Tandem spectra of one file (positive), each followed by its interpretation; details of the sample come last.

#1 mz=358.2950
{"ions": [[85.029, 100, "C4H5O2+"], [358.295, 22, "C20H40NO4+ (precursor)"], [60.082, 11, "C3H10N+"], [299.222, 8], [97.102, 2]]}
What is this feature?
acylcarnitine; CAR 13:0; C20H39NO4; [M+H]+. RT 865 s.

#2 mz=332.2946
{"ions": [[332.295, 100, "C22H38NO+ (precursor)"], [81.070, 31, "C6H9+"], [69.071, 27, "C5H9+"], [123.117, 21, "C9H15+"], [196.170, 16, "C12H22NO+"], [208.170, 16, "C13H22NO+"], [95.086, 15, "C7H11+"], [264.233, 13, "C17H30NO+ (C5H8 lost)"], [109.102, 8, "C8H13+"], [276.233, 7, "C18H30NO+ (C4H8 lost)"], [250.217, 6, "C16H28NO+ (C6H10 lost)"], [137.133, 6, "C10H17+"], [86.061, 4, "C4H8NO+"], [138.128, 3, "C9H16N+"], [182.154, 3, "C11H20NO+"], [112.076, 3, "C6H10NO+"], [67.055, 3, "C5H7+"], [121.101, 3, "C9H13+"], [236.202, 2, "C15H26NO+ (C7H12 lost)"], [107.086, 2, "C8H11+"], [140.106, 2], [57.071, 2, "C4H9+"]]}
What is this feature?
Likely formula C22H37NO ([M+H]+, ion C22H38NO+). RT 867 s.

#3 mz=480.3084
{"ions": [[184.073, 100, "C5H15NO4P+"], [104.107, 75, "C5H14NO+"], [86.097, 12, "C5H12N+"], [339.289, 9], [297.243, 4], [462.298, 4], [60.082, 3], [125.000, 3]]}
What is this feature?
Ion formula C23H47NO7P+; adduct and structure open. Class: Glycerophospholipids. RT 874 s.

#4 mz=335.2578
{"ions": [[81.071, 100, "C6H9+"], [95.086, 93, "C7H11+"], [67.055, 91, "C5H7+"], [93.070, 73, "C7H9+"], [79.055, 49, "C6H7+"], [109.102, 37, "C8H13+"], [107.086, 35, "C8H11+"], [121.101, 34, "C9H13+"], [57.034, 34, "C3H5O+"], [69.071, 28, "C5H9+"], [335.259, 27, "C21H35O3+ (precursor)"], [135.117, 23, "C10H15+"], [55.055, 23, "C4H7+"], [119.086, 17, "C9H11+"], [91.055, 17, "C7H7+"], [83.086, 14, "C6H11+"], [133.101, 13, "C10H13+"], [105.071, 12, "C8H9+"], [145.101, 12, "C11H13+"], [123.117, 11, "C9H15+"], [131.085, 10, "C10H11+"], [117.071, 9, "C9H9+"]]}
Best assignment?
Ion formula C21H35O3+; adduct and structure open. May be an in-source fragment. RT 876 s.

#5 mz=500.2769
{"ions": [[93.070, 100, "C7H9+"], [67.055, 97, "C5H7+"], [81.070, 90, "C6H9+"], [79.055, 89, "C6H7+"], [91.055, 89, "C7H7+"], [359.258, 88, "C23H35O3+"], [95.086, 83, "C7H11+"], [119.086, 78, "C9H11+"], [131.086, 73, "C10H11+"], [129.055, 62, "C6H9O3+"], [107.086, 57, "C8H11+"], [105.070, 55, "C8H9+"], [117.070, 51, "C9H9+"], [121.101, 46, "C9H13+"], [145.101, 44, "C11H13+"], [133.101, 44, "C10H13+"], [159.117, 38, "C12H15+"], [109.102, 31, "C8H13+"], [201.164, 29, "C15H21+"], [147.117, 28, "C11H15+"], [97.065, 26, "C6H9O+"], [57.034, 25, "C3H5O+"]]}
Annotation?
Fragments are those of a lysophosphatidylethanolamine. Mass fits LPE 20:5, C25H42NO7P, as [M+H]+. RT 878 s.

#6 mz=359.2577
{"ions": [[67.055, 100, "C5H7+"], [93.070, 97, "C7H9+"], [79.055, 88, "C6H7+"], [91.055, 88, "C7H7+"], [81.070, 76, "C6H9+"], [95.086, 72, "C7H11+"], [119.086, 51, "C9H11+"], [105.070, 48, "C8H9+"], [131.086, 47, "C10H11+"], [107.086, 41, "C8H11+"], [117.070, 39, "C9H9+"], [129.055, 33, "C6H9O3+"], [57.034, 31, "C3H5O+"], [133.101, 27, "C10H13+"], [121.101, 25, "C9H13+"], [145.101, 25, "C11H13+"], [55.055, 21, "C4H7+"], [69.071, 21, "C5H9+"], [109.102, 19, "C8H13+"], [159.117, 17, "C12H15+"], [97.065, 16, "C6H9O+"], [129.070, 14, "C10H9+"]]}
Identity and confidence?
Ion formula C23H35O3+; adduct and structure open. RT 879 s.

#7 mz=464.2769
{"ions": [[323.258, 100], [95.086, 19, "C7H11+"], [81.070, 18, "C6H9+"], [67.055, 14, "C5H7+"], [109.102, 14, "C8H13+"], [69.071, 10, "C5H9+"], [83.086, 9, "C6H11+"], [97.102, 6, "C7H13+"], [123.117, 6, "C9H15+"], [376.334, 5], [55.055, 5, "C4H7+"], [93.070, 5, "C7H9+"], [57.034, 5, "C3H5O+"], [133.101, 4, "C10H13+"], [135.117, 4, "C10H15+"], [161.133, 4, "C12H17+"], [147.117, 4, "C11H15+"], [121.101, 4], [149.133, 4], [79.055, 3], [249.221, 3], [292.264, 3]]}
Which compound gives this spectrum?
[M+H]+ of LPE 17:2, C22H42NO7P (rule-based lipid annotation). RT 882 s.

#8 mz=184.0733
{"ions": [[184.073, 100, "C5H15NO4P+ (precursor)"], [86.097, 36, "C5H12N+ (H3PO4 lost)"], [125.000, 21, "C2H6O4P+ (C3H9N lost)"], [60.082, 8, "C3H10N+"], [98.984, 1], [71.074, 1], [104.108, 1]]}
Identity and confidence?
Ion formula C5H15NO4P+; adduct and structure open. RT 886 s.

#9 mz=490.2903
{"ions": [[104.107, 100, "C5H14NO+"], [431.217, 70, "C19H37NaO7P+ (C3H9N lost)"], [146.982, 27, "C2H5NaO4P+"], [86.097, 19, "C5H12N+"], [285.243, 16, "C17H33O3+"], [184.073, 4], [387.190, 3]]}
What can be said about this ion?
C22H46NO7P, seen as [M+Na]+: LPC 14:0. Branching and the place of the chain on the backbone are not determined. RT 888 s.

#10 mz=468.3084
{"ions": [[184.073, 100, "C5H15NO4P+"], [104.107, 80, "C5H14NO+"], [86.097, 13, "C5H12N+"], [285.243, 4], [450.298, 4], [60.082, 3], [125.000, 3]]}
Identity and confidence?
LPC 14:0, C22H46NO7P, [M+H]+; lysophosphatidylcholine by its class-specific fragments. Branching and the place of the chain on the backbone are not determined. RT 890 s.

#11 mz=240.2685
{"ions": [[240.269, 100, "C16H34N+ (precursor)"], [83.086, 15, "C6H11+"], [69.070, 11, "C5H9+"], [57.071, 8, "C4H9+"], [97.102, 8, "C7H13+"], [55.055, 6, "C4H7+"], [181.025, 6], [86.097, 4, "C5H12N+"], [219.200, 4], [71.086, 3, "C5H11+"], [125.000, 3], [210.155, 3], [65.938, 3], [68.001, 3]]}
Annotation?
Ion formula C16H34N+; adduct and structure open. RT 891 s.

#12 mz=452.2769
{"ions": [[311.258, 100], [83.086, 12, "C6H11+"], [95.086, 12, "C7H11+"], [81.070, 11, "C6H9+"], [69.071, 11, "C5H9+"], [97.102, 10, "C7H13+"], [135.117, 10, "C10H15+"], [121.101, 10, "C9H13+"], [109.102, 6, "C8H13+"], [57.034, 5, "C3H5O+"], [67.055, 5, "C5H7+"], [123.117, 5, "C9H15+"], [57.071, 5, "C4H9+"], [237.221, 4], [149.133, 4, "C11H17+"], [111.117, 4], [137.132, 4], [107.086, 4], [55.055, 3], [184.074, 3], [219.211, 3], [71.086, 3]]}
Best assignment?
Lipid: LPE 16:1 (C21H42NO7P, [M+H]+). RT 891 s.

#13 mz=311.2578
{"ions": [[69.071, 100, "C5H9+"], [83.086, 82, "C6H11+"], [81.071, 74, "C6H9+"], [95.086, 66, "C7H11+"], [97.102, 63, "C7H13+"], [311.258, 62, "C19H35O3+ (precursor)"], [57.034, 57, "C3H5O+"], [55.055, 46, "C4H7+"], [121.102, 43, "C9H13+"], [57.071, 43, "C4H9+"], [67.055, 42, "C5H7+"], [135.117, 35, "C10H15+"], [109.102, 27, "C8H13+"], [93.070, 27, "C7H9+"], [107.086, 25, "C8H11+"], [71.086, 23, "C5H11+"], [111.117, 16, "C8H15+"], [123.117, 15, "C9H15+"], [149.133, 14, "C11H17+"], [79.055, 13, "C6H7+"], [97.065, 12, "C6H9O+"], [85.102, 9, "C6H13+"]]}
Which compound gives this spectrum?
Ion formula C19H35O3+; adduct and structure open. May be an in-source fragment. May be an in-source fragment of scan 12. RT 892 s.

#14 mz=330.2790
{"ions": [[330.279, 100, "C22H36NO+ (precursor)"], [81.070, 12, "C6H9+"], [98.060, 11, "C5H8NO+"], [95.086, 9, "C7H11+"], [67.055, 8, "C5H7+"], [93.070, 7, "C7H9+"], [107.086, 5, "C8H11+"], [79.055, 5, "C6H7+"], [109.101, 5, "C8H13+"], [119.086, 4, "C9H11+"], [121.101, 4, "C9H13+"], [133.101, 3, "C10H13+"], [135.117, 3, "C10H15+"], [55.055, 3, "C4H7+"], [69.071, 3, "C5H9+"], [91.055, 3, "C7H7+"], [147.117, 2, "C11H15+"], [222.186, 2, "C14H24NO+"], [131.086, 2, "C10H11+"], [194.154, 2, "C12H20NO+"], [248.201, 2], [152.107, 2, "C9H14NO+"]]}
Which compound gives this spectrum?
Ion formula C22H36NO+; adduct and structure open. RT 892 s.

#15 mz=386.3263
{"ions": [[386.327, 100, "C22H44NO4+ (precursor)"], [320.295, 83, "C21H38NO+ (CH6O3 lost)"], [368.317, 59, "C22H42NO3+ (H2O lost)"], [240.269, 45, "C16H34N+"], [350.306, 40, "C22H40NO2+ (2 H2O lost)"], [81.034, 37, "C5H5O+"], [120.066, 35, "C4H10NO3+"], [184.073, 25], [332.295, 16], [110.061, 13, "C6H8NO+"], [250.254, 9, "C17H32N+"], [111.045, 7, "C6H7O2+"], [95.050, 7, "C6H7O+"], [60.045, 7, "C2H6NO+"], [304.300, 6, "C21H38N+ (CH6O4 lost)"], [86.097, 5, "C5H12N+"], [128.071, 5, "C6H10NO2+"], [83.050, 4, "C5H7O+"], [322.310, 4], [277.178, 4], [342.299, 4], [121.917, 3]]}
Which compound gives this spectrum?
Ion formula C22H44NO4+; adduct and structure open. RT 893 s.

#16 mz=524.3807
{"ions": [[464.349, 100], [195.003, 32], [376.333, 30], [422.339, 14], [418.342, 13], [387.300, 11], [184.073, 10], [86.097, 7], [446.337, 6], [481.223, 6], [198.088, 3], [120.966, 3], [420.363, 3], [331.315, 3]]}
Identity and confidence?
Unknown. RT 893 s.

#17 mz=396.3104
{"ions": [[85.029, 100, "C4H5O2+"], [396.311, 16, "C23H42NO4+ (precursor)"], [60.082, 14, "C3H10N+"], [69.071, 6, "C5H9+"], [97.102, 4, "C7H13+"], [144.103, 4], [95.086, 4], [184.073, 4], [83.086, 3], [81.070, 2], [109.102, 2]]}
What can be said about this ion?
Ion formula C23H42NO4+; adduct and structure open. RT 895 s.

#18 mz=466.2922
{"ions": [[325.274, 100, "C20H37O3+"], [69.071, 12, "C5H9+"], [95.086, 11, "C7H11+"], [121.101, 9, "C9H13+"], [83.086, 9, "C6H11+"], [81.071, 9, "C6H9+"], [97.102, 9, "C7H13+"], [135.117, 8, "C10H15+"], [149.133, 8, "C11H17+"], [184.074, 6, "C5H15NO4P+"], [57.034, 6, "C3H5O+"], [109.102, 6, "C8H13+"], [107.086, 6, "C8H11+"], [57.071, 5, "C4H9+"], [67.055, 5, "C5H7+"], [294.280, 4, "C19H36NO+"], [163.147, 4], [233.227, 4], [344.300, 3], [71.086, 3], [297.891, 3], [224.006, 3]]}
Annotation?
Ion formula C22H45NO7P+; adduct and structure open. RT 896 s.

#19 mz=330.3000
{"ions": [[60.045, 100, "C2H6NO+"], [88.076, 97, "C4H10NO+"], [268.264, 51, "C17H34NO+ (C2H6O2 lost)"], [286.274, 37, "C17H36NO2+ (C2H4O lost)"], [256.263, 10], [69.071, 7, "C5H9+"], [330.305, 6, "C19H40NO3+ (precursor)"], [95.086, 6, "C7H11+"], [250.253, 6], [98.984, 6], [238.251, 5], [57.071, 5, "C4H9+"], [93.070, 5, "C7H9+"], [204.922, 5], [86.060, 4, "C4H8NO+"], [312.291, 4, "C19H38NO2+ (H2O lost)"], [72.082, 4], [294.280, 4], [56.050, 4], [81.070, 4], [178.865, 4], [244.081, 4]]}
Best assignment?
Ion formula C19H40NO3+; adduct and structure open. RT 901 s.

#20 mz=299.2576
{"ions": [[57.071, 100, "C4H9+"], [299.258, 79, "C18H35O3+ (precursor)"], [71.086, 76, "C5H11+"], [95.086, 64, "C7H11+"], [85.102, 50, "C6H13+"], [81.070, 44, "C6H9+"], [69.071, 40, "C5H9+"], [57.034, 40, "C3H5O+"], [109.102, 32, "C8H13+"], [83.086, 29, "C6H11+"], [97.102, 19, "C7H13+"], [243.232, 18, "C15H31O2+ (C3H4O lost)"], [123.117, 17, "C9H15+"], [67.055, 17, "C5H7+"], [111.117, 13, "C8H15+"], [55.055, 10, "C4H7+"], [89.060, 9], [137.133, 8, "C10H17+"], [103.076, 6, "C5H11O2+"], [151.148, 5, "C11H19+"], [125.133, 3], [117.091, 2]]}
Identity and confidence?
Ion formula C18H35O3+; adduct and structure open. Class: Glycerolipids. RT 902 s.

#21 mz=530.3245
{"ions": [[184.073, 100, "C5H15NO4P+"], [104.107, 70, "C5H14NO+"], [86.097, 15, "C5H12N+"], [60.082, 4, "C3H10N+"], [125.000, 4]]}
Which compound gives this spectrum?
Fragments are those of a lysophosphatidylcholine. Mass fits LPC 19:4, C27H48NO7P, as [M+H]+. RT 904 s.

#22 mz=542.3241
{"ions": [[184.073, 100, "C5H15NO4P+"], [104.107, 67, "C5H14NO+"], [86.097, 14, "C5H12N+"], [60.082, 4, "C3H10N+"], [125.000, 4]]}
Best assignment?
LPC 20:5, C28H48NO7P, [M+H]+; lysophosphatidylcholine by its class-specific fragments. RT 905 s.

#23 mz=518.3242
{"ions": [[184.073, 100, "C5H15NO4P+"], [104.107, 79, "C5H14NO+"], [86.097, 16, "C5H12N+"], [60.082, 4, "C3H10N+"], [125.000, 4, "C2H6O4P+"], [500.314, 2]]}
Which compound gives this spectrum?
Lipid: LPC 18:3 (C26H48NO7P, [M+H]+). RT 905 s.

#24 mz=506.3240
{"ions": [[184.073, 100, "C5H15NO4P+"], [104.107, 78, "C5H14NO+"], [365.306, 37, "C23H41O3+"], [86.097, 17, "C5H12N+"], [95.086, 14, "C7H11+"], [81.071, 10, "C6H9+"], [67.055, 9, "C5H7+"], [69.070, 8, "C5H9+"], [83.086, 8, "C6H11+"], [109.102, 6, "C8H13+"], [97.102, 5, "C7H13+"], [92.037, 4], [55.055, 4], [60.082, 3], [123.117, 3], [334.309, 3], [121.102, 3], [57.034, 3], [125.000, 3], [488.317, 3], [291.270, 3], [93.071, 3]]}
What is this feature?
Ion formula C25H49NO7P+; adduct and structure open. Class: Glycerophospholipids. RT 907 s.

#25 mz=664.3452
{"ions": [[361.274, 100, "C23H37O3+"], [188.092, 70, "C8H14NO4+"], [122.060, 48, "C7H8NO+"], [140.071, 34, "C7H10NO2+"], [152.071, 30, "C8H10NO2+"], [220.037, 26, "C7H11NO5P+"], [81.070, 21, "C6H9+"], [67.055, 19, "C5H7+"], [95.086, 19, "C7H11+"], [106.066, 19, "C7H8N+"], [91.055, 17, "C7H7+"], [79.055, 15, "C6H7+"], [93.070, 15, "C7H9+"], [107.086, 15, "C8H11+"], [294.073, 12], [119.086, 11, "C9H11+"], [170.082, 11, "C8H12NO3+"], [133.102, 10, "C10H13+"], [276.065, 10, "C10H15NO6P+"], [109.101, 10, "C8H13+"], [562.295, 10, "C30H45NO7P+"], [131.086, 10, "C10H11+"]]}
What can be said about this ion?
Likely formula C31H54NO12P ([M+H]+, ion C31H55NO12P+). RT 907 s.
Chance of each structure for C31H54NO12P [M+H]+: CCCCCC=CCC=CCC=CCC=CCCCC(=O)OC(CO)COP(=O)(O)OCCNCC1(O)OCC(O)C(O)C1O (in silico) 0.14; CCCCCC=CCC=CCC=CCC=CCCCC(=O)OCC(O)COP(=O)(O)OCCNCC1(O)OCC(O)C(O)C1O (in silico) 0.08; not listed 0.78

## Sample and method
Organism: Caenorhabditis elegans
Mass spectrometer: Q Exactive HF
Study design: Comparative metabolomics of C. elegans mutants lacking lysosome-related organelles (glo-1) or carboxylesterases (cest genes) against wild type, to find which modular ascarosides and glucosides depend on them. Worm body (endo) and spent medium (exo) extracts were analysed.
Preparation in this study: Methanol extraction of lyophilized worm pellets or spent medium; Vanquish UHPLC, Hypersil GOLD C18, water-acetonitrile with 0.1% formic acid; Q Exactive HF, positive mode, MS2 acquisition.
Material: worm body (endo-metabolome)
Method: MS2 acquisition: top5
Genotype: glo-1 null mutant
Title: Modular metabolite assembly in C. elegans depends on carboxylesterases and formation of lysosome-related organelles
